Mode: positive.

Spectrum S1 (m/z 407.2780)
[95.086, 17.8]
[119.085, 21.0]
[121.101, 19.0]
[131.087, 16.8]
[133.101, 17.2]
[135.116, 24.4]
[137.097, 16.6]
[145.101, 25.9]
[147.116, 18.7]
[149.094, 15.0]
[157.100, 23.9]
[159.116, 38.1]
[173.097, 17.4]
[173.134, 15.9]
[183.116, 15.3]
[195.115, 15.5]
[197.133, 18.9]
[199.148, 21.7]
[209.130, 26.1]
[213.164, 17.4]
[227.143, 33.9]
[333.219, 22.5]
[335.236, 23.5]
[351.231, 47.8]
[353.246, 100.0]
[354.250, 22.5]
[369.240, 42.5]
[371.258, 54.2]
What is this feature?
Composition C24H39O5+; not identified further. Class: Steroids and steroid derivatives. Estimated probability 1.00. Eluted at 4.6 min.
Peak assignments: 95.086 C7H11+; 119.085 C9H11+; 121.101 C9H13+; 133.101 C10H13+; 135.116 C10H15+; 145.101 C11H13+; 147.116 C11H15+; 157.100 C12H13+; 159.116 C12H15+; 173.097 C12H13O+; 183.116 C14H15+; 195.115 C15H15+; 197.133 C15H17+; 199.148 C15H19+; 209.130 C16H17+; 213.164 C16H21+; 335.236 C24H31O+; 353.246 C24H33O2+; 371.258 C24H35O3+

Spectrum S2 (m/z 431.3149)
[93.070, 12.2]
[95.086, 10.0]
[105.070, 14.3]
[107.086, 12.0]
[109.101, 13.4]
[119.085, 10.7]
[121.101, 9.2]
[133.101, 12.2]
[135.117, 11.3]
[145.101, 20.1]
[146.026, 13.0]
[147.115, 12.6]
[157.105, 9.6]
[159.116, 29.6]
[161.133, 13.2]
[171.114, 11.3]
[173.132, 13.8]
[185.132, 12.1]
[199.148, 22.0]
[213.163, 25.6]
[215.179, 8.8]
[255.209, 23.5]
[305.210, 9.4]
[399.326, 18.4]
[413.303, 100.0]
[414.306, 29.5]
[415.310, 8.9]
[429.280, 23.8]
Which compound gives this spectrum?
Level 2: C27H46O6 | [M+H-2H2O]+ | CC(CCCC(CO)C(=O)O)C1CCC2C3C(O)CC4CC(O)CCC4(C)C3CC(O)C12C. Eluted at 4.8 min.
Peak assignments: 95.086 C7H11+; 105.070 C8H9+; 107.086 C8H11+; 109.101 C8H13+; 119.085 C9H11+; 121.101 C9H13+; 133.101 C10H13+; 135.117 C10H15+; 145.101 C11H13+; 147.115 C11H15+; 159.116 C12H15+; 161.133 C12H17+; 173.132 C13H17+; 185.132 C14H17+; 199.148 C15H19+; 213.163 C16H21+; 215.179 C16H23+; 255.209 C19H27+; 305.210 C19H29O3+; 413.303 C27H41O3+

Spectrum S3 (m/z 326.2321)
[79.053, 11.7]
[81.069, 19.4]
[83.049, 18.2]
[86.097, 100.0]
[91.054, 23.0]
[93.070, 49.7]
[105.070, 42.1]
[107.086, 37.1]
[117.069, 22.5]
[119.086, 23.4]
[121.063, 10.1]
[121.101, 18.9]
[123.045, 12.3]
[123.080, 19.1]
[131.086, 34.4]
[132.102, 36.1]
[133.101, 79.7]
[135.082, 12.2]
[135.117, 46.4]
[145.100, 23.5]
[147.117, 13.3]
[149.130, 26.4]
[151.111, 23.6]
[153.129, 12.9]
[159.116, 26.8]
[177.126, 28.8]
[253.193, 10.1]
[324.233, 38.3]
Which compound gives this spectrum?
Composition C18H32NO4+; not identified further. Class: Carboxylic acids and derivatives. Estimated probability 1.00. Eluted at 4.9 min.
Peak assignments: 79.053 C6H7+; 81.069 C6H9+; 83.049 C5H7O+; 86.097 C5H12N+; 91.054 C7H7+; 93.070 C7H9+; 105.070 C8H9+; 107.086 C8H11+; 117.069 C9H9+; 119.086 C9H11+; 121.063 C8H9O+; 121.101 C9H13+; 123.045 C7H7O2+; 123.080 C8H11O+; 131.086 C10H11+; 132.102 C6H14NO2+; 133.101 C10H13+; 135.117 C10H15+; 145.100 C11H13+; 147.117 C11H15+; 151.111 C10H15O+; 159.116 C12H15+; 177.126 C12H17O+
Chance of each structure for C18H31NO4 [M+H]+: N-<9,10-dihydrojasmonoyl>-(S)-isoleucine, CCCCCC1C(=O)CCC1CC(=O)NC(C(=O)O)C(C)CC: 21%; other: 79%

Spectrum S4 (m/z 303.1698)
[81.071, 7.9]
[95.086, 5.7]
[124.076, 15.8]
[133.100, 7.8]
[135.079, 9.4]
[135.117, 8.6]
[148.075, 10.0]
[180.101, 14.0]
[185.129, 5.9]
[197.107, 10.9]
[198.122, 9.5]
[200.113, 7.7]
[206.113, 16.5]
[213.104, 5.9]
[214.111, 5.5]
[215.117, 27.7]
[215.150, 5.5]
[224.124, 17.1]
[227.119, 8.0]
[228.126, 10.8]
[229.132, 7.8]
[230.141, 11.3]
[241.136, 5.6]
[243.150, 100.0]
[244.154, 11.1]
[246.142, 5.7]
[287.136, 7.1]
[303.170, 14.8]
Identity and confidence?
Ion C17H23N2O3+, likely [M+H]+ of C17H22N2O3; structure open. Estimated probability 0.91. Eluted at 5.0 min.
Peak assignments: 81.071 C6H9+; 95.086 C7H11+; 124.076 C7H10NO+; 133.100 C10H13+; 135.079 C9H11O+; 135.117 C10H15+; 148.075 C9H10NO+; 180.101 C10H14NO2+; 185.129 C9H17N2O2+; 197.107 C13H13N2+; 215.117 C13H15N2O+; 229.132 C14H17N2O+; 243.150 C15H19N2O+; 287.136 C16H19N2O3+; 303.170 precursor
Chance of each structure for C17H22N2O3 [M+H]+: CCC1=C(C)C(=O)NC1=Cc1[nH]c(C)c(CCC(=O)O)c1C: 14%; CCC1=C(CC)C(=Cc2[nH]cc(CCC(=O)O)c2C)NC1=O: 5%; CCC1=C(C)C(=O)NC1=Cc1cc(C)c(CCCC(=O)O)[nH]1: 3%; other: 78%

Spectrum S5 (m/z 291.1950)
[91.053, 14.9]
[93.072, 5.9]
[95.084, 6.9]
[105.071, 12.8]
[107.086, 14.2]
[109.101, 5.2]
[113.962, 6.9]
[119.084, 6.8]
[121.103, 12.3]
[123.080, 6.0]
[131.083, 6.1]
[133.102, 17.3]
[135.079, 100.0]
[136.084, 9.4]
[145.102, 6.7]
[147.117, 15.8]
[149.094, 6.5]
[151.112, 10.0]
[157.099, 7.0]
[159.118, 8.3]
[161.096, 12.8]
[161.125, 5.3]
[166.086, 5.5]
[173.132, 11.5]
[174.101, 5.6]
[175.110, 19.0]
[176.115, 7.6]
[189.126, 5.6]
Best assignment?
Composition C18H27O3+; not identified further. Estimated probability 1.00. Eluted at 5.1 min.
Peak assignments: 91.053 C7H7+; 95.084 C7H11+; 105.071 C8H9+; 107.086 C8H11+; 109.101 C8H13+; 119.084 C9H11+; 123.080 C8H11O+; 133.102 C10H13+; 135.079 C9H11O+; 145.102 C11H13+; 147.117 C11H15+; 151.112 C10H15O+; 161.096 C11H13O+; 173.132 C13H17+; 175.110 C12H15O+; 189.126 C13H17O+

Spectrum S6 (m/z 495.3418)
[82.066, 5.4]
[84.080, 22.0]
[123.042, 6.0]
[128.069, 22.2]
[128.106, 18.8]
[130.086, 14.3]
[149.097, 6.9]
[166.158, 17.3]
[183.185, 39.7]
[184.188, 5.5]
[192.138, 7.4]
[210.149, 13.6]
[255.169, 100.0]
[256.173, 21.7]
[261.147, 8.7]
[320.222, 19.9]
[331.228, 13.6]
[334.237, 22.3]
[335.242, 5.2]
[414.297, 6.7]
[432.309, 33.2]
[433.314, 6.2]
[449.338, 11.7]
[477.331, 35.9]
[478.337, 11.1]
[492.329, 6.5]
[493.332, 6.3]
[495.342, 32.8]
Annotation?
Tentative composition C27H47N2O6+. Estimated probability 0.83. Eluted at 5.4 min.
Peak assignments: 84.080 C5H10N+; 128.069 C6H10NO2+; 128.106 C7H14NO+; 130.086 C6H12NO2+; 149.097 C10H13O+; 166.158 C11H20N+; 183.185 C11H23N2+; 192.138 C12H18NO+; 210.149 C12H20NO2+; 255.169 C13H23N2O3+; 261.147 C16H21O3+; 320.222 C19H30NO3+; 331.228 C21H31O3+; 334.237 C20H32NO3+; 414.297 C26H40NO3+; 432.309 C26H42NO4+; 449.338 C26H45N2O4+; 477.331 C27H45N2O5+; 495.342 precursor

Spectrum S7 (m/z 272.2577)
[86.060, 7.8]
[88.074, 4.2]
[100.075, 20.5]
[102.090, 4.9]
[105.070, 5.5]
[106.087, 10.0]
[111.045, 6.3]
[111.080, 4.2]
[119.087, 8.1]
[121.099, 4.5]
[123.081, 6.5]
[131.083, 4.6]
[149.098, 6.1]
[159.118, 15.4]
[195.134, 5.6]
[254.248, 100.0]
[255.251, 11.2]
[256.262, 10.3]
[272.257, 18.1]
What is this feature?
Ion C16H34NO2+, likely [M+H]+ of C16H33NO2; structure open. Estimated probability 0.76. Eluted at 5.5 min.
Peak assignments: 86.060 C4H8NO+; 88.074 C4H10NO+; 100.075 C5H10NO+; 102.090 C5H12NO+; 105.070 C8H9+; 106.087 C4H12NO2+; 111.080 C7H11O+; 123.081 C8H11O+; 254.248 C16H32NO+; 272.257 precursor
Chance of each structure for C16H33NO2 [M+H]+: CCCCCCCCCCCCN1CCOC(O)C1 (in silico): 11%; other: 89%

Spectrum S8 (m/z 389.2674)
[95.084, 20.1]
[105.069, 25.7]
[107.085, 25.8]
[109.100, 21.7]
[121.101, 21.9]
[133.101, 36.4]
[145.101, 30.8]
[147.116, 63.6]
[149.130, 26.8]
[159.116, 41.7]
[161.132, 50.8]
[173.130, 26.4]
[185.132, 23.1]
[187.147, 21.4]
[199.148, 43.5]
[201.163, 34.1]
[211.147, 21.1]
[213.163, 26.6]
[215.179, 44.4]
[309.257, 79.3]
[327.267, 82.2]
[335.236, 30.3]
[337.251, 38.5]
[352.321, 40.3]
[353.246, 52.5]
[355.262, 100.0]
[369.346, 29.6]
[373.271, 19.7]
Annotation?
Level 3: related to the [M+H-H2O]+ ion of 12-Ketolithocholic acid, CC(CCC(=O)O)C1CCC2C3CCC4CC(O)CCC4(C)C3CC(=O)C12C, with +O (+15.9949 Da). Ion formula C24H37O4+. Probably an extra oxygen (hydroxylated or oxidized form); the site is not known. The scaffold is a hypothesis. Eluted at 5.6 min.
Peak assignments: 105.069 C8H9+; 107.085 C8H11+; 109.100 C8H13+; 121.101 C9H13+; 133.101 C10H13+; 145.101 C11H13+; 147.116 C11H15+; 159.116 C12H15+; 161.132 C12H17+; 185.132 C14H17+; 187.147 C14H19+; 199.148 C15H19+; 201.163 C15H21+; 211.147 C16H19+; 213.163 C16H21+; 215.179 C16H23+; 309.257 C23H33+; 327.267 C23H35O+; 335.236 C24H31O+; 353.246 C24H33O2+

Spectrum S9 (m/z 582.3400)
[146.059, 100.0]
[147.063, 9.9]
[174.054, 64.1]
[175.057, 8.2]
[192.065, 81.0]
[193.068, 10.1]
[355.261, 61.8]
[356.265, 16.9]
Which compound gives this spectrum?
Unknown. Eluted at 6.2 min.

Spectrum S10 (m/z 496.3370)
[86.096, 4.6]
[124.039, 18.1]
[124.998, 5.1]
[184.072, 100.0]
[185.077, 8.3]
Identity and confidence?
Composition C24H51NO7P+; not identified further. Class: Glycerophospholipids. Estimated probability 0.99. Eluted at 6.6 min.
Peak assignments: 86.096 C5H12N+; 124.039 C6H6NO2+; 124.998 C2H6O4P+; 184.072 C5H15NO4P+

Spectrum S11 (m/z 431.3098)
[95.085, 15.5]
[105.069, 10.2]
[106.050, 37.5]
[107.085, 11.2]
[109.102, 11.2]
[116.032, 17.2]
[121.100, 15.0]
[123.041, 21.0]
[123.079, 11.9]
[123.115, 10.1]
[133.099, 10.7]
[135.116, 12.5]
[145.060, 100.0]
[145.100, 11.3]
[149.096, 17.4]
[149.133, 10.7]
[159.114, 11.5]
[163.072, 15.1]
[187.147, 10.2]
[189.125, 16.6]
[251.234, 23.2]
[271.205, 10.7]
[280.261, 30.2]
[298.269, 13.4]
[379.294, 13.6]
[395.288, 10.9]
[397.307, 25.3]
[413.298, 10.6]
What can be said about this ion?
Ion C22H43N2O6+, likely [M+H]+ of C22H42N2O6; structure open. Class: Carboxylic acids and derivatives. Estimated probability 0.96. Eluted at 6.6 min.
Peak assignments: 95.085 C7H11+; 105.069 C8H9+; 106.050 C3H8NO3+; 107.085 C8H11+; 116.032 C4H6NO3+; 121.100 C9H13+; 123.079 C8H11O+; 123.115 C9H15+; 135.116 C10H15+; 145.060 C5H9N2O3+; 145.100 C11H13+; 149.096 C10H13O+; 149.133 C11H17+; 163.072 C5H11N2O4+; 187.147 C14H19+; 251.234 C17H31O+; 271.205 C19H27O+; 280.261 C18H34NO+; 395.288 C22H39N2O4+; 413.298 C22H41N2O5+
Chance of each structure for C22H42N2O6 [M+H]+: N-3-hydroxy-13-methyl-hexadecanoyl glycyl-serine, CC(C)CCCCCCCCCCCC(O)CC(=O)NCC(=O)NC(CO)C(=O)O: 30%; CCCC(C)CCCCCCCCCC(O)CC(=O)NCC(=O)NC(CO)C(=O)O: 4%; CCCCCCCCCCCCCCC(O)CC(=O)NCC(=O)NC(CO)C(=O)O (in silico): 3%; other: 63%

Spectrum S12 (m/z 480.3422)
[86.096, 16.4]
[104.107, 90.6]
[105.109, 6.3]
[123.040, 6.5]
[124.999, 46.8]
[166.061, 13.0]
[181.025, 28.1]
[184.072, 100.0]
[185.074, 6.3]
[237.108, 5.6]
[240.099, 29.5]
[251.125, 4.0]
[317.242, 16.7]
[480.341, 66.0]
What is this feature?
Ion C24H51NO6P+, likely [M+H]+ of C24H50NO6P; structure open. Class: Glycerophospholipids. Estimated probability 0.96. Eluted at 6.8 min.
Peak assignments: 86.096 C5H12N+; 104.107 C5H14NO+; 124.999 C2H6O4P+; 166.061 C5H13NO3P+; 181.025 C5H10O5P+; 184.072 C5H15NO4P+; 240.099 C8H19NO5P+; 480.341 precursor

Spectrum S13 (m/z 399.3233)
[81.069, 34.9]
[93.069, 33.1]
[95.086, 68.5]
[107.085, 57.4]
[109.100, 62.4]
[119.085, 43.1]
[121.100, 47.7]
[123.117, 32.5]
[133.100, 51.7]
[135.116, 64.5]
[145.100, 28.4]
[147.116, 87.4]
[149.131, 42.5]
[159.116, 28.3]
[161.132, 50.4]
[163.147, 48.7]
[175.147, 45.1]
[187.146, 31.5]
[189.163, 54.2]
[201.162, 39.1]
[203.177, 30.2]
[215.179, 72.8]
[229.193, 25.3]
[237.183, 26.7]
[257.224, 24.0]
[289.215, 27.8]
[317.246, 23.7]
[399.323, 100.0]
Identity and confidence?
Composition C27H43O2+; not identified further. Class: Steroids and steroid derivatives. Estimated probability 1.00. Eluted at 6.9 min.
Peak assignments: 81.069 C6H9+; 93.069 C7H9+; 95.086 C7H11+; 107.085 C8H11+; 109.100 C8H13+; 119.085 C9H11+; 121.100 C9H13+; 123.117 C9H15+; 133.100 C10H13+; 135.116 C10H15+; 145.100 C11H13+; 147.116 C11H15+; 149.131 C11H17+; 159.116 C12H15+; 161.132 C12H17+; 163.147 C12H19+; 175.147 C13H19+; 187.146 C14H19+; 189.163 C14H21+; 201.162 C15H21+; 203.177 C15H23+; 215.179 C16H23+; 229.193 C17H25+; 237.183 C15H25O2+; 257.224 C19H29+; 289.215 C19H29O2+; 317.246 C21H33O2+; 399.323 precursor

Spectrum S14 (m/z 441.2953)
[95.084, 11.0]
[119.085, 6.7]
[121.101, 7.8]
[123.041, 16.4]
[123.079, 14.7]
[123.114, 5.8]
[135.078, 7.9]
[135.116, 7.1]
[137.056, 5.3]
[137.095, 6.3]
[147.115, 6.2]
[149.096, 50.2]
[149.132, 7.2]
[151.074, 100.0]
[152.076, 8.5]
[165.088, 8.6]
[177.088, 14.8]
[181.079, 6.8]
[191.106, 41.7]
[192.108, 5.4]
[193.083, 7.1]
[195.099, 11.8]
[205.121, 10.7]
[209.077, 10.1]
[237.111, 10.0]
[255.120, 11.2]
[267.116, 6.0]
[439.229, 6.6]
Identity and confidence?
Composition C28H41O4+; not identified further. Class: Prenol lipids. Estimated probability 0.99. Eluted at 7.8 min.
Peak assignments: 95.084 C7H11+; 119.085 C9H11+; 121.101 C9H13+; 123.079 C8H11O+; 135.116 C10H15+; 137.095 C9H13O+; 147.115 C11H15+; 149.096 C10H13O+; 149.132 C11H17+; 151.074 C9H11O2+; 191.106 C12H15O2+; 205.121 C13H17O2+; 237.111 C13H17O4+
Chance of each structure for C28H40O4 [M+H]+: 13'-carboxy-gamma-tocotrienol, CC(=CCCC(C)=CCCC1(C)CCc2cc(O)c(C)c(C)c2O1)CCC=C(C)C(=O)O: 32%; CC(=CCCC(C)=CCCC1(C)CCc2c(C)c(O)cc(C)c2O1)CCC=C(C)C(=O)O: 5%; other: 63%

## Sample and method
Organism or sample type: Mus musculus
Acquired on: maXis
Preparation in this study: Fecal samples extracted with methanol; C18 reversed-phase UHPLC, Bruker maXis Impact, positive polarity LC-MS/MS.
Material: feces
Method: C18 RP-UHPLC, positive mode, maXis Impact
Extract: methanol
Project: SEED Mouse Fecal
Keywords: mouse, fecal, SEED
Accession: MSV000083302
